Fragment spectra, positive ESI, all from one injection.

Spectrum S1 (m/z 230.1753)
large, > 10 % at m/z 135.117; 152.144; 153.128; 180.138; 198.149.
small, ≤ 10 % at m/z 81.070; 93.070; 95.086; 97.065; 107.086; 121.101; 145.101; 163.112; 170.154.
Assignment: Ion C12H24NO3+, likely [M+H]+ of C12H23NO3; structure open. Confidence 1.00. tR 7.5 min.
Peak assignments: 198.149: C11H20NO2+ (CH4O lost); 180.138: C11H18NO+ (CH6O2 lost); 170.154: C10H20NO+ (C2H4O2 lost); 163.112: C11H15O+ (CH9NO2 lost); 153.128: C10H17O+ (C2H7NO2 lost); 152.144: C10H18N+ (C2H6O3 lost); 135.117: C10H15+ (C2H9NO3 lost); 107.086: C8H11+; 97.065: C6H9O+; 93.070: C7H9+

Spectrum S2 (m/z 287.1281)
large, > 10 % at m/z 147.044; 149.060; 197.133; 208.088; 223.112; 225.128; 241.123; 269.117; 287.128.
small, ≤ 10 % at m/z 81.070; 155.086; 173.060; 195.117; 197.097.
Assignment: Ion formula C17H19O4+; adduct and structure open. Confidence 1.00. tR 7.5 min.
Peak assignments: 287.128: C17H19O4+ precursor; 269.117: C17H17O3+ (H2O lost); 241.123: C16H17O2+ (CH2O2 lost); 225.128: C16H17O+ (CH2O3 lost); 223.112: C16H15O+ (CH2O2 + H2O lost); 208.088: C15H12O+•; 197.133: C15H17+ (C2H2O4 lost); 197.097: C14H13O+ (C3H6O3 lost); 195.117: C15H15+ (C2H4O4 lost); 173.060: C11H9O2+; 155.086: C12H11+; 149.060: C9H9O2+; 147.044: C9H7O2+; 81.070: C6H9+

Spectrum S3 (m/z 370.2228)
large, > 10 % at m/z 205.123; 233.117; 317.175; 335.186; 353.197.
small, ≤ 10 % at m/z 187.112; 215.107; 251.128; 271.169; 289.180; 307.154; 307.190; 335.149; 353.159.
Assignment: Ion C19H32NO6+, likely [M+NH4]+ of C19H28O6; structure open. Confidence 0.97. tR 7.5 min.
Peak assignments: 353.197: C19H29O6+ (NH3 lost); 335.186: C19H27O5+ (H2O + NH3 lost); 317.175: C19H25O4+ (2 H2O + NH3 lost); 307.190: C18H27O4+ (CH5NO2 lost); 307.154: C17H23O5+ (C2H9NO lost); 289.180: C18H25O3+ (CH7NO3 lost); 271.169: C18H23O2+ (CH9NO4 lost); 251.128: C14H19O4+; 205.123: C13H17O2+; 187.112: C13H15O+

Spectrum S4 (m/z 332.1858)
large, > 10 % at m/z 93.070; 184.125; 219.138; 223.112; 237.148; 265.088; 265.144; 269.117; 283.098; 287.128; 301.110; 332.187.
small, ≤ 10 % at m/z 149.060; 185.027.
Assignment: Ion formula C19H26NO4+; adduct and structure open. Confidence 0.99. tR 7.5 min.
Peak assignments: 332.187: C19H26NO4+ precursor; 287.128: C17H19O4+ (C2H7N lost); 269.117: C17H17O3+ (C2H9NO lost); 265.144: C15H21O4+ (C4H5N lost); 237.148: C14H21O3+ (C5H5NO lost); 223.112: C16H15O+; 219.138: C14H19O2+; 184.125: C14H16+•; 149.060: C9H9O2+; 93.070: C7H9+

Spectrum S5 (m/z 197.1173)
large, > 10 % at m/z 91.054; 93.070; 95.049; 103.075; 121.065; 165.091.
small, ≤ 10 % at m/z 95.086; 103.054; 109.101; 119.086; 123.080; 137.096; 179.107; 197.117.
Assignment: Ion formula C11H17O3+; adduct and structure open. Confidence 1.00. tR 7.5 min.
Peak assignments: 197.117: C11H17O3+ precursor; 179.107: C11H15O2+ (H2O lost); 165.091: C10H13O2+ (CH4O lost); 137.096: C9H13O+ (C2H4O2 lost); 121.065: C8H9O+ (C3H8O2 lost); 103.075: C5H11O2+ (C6H6O lost); 103.054: C8H7+ (C3H10O3 lost); 95.049: C6H7O+; 93.070: C7H9+; 91.054: C7H7+

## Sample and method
Source given for the study: environmental samples
MS platform: Q Exactive
Study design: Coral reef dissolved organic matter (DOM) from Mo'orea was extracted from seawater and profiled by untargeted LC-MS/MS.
Setting: coral reef, Mo'orea
Method: Q Exactive LC-MS/MS, PPL extract
Material: seawater DOM (PPL extract)
Title: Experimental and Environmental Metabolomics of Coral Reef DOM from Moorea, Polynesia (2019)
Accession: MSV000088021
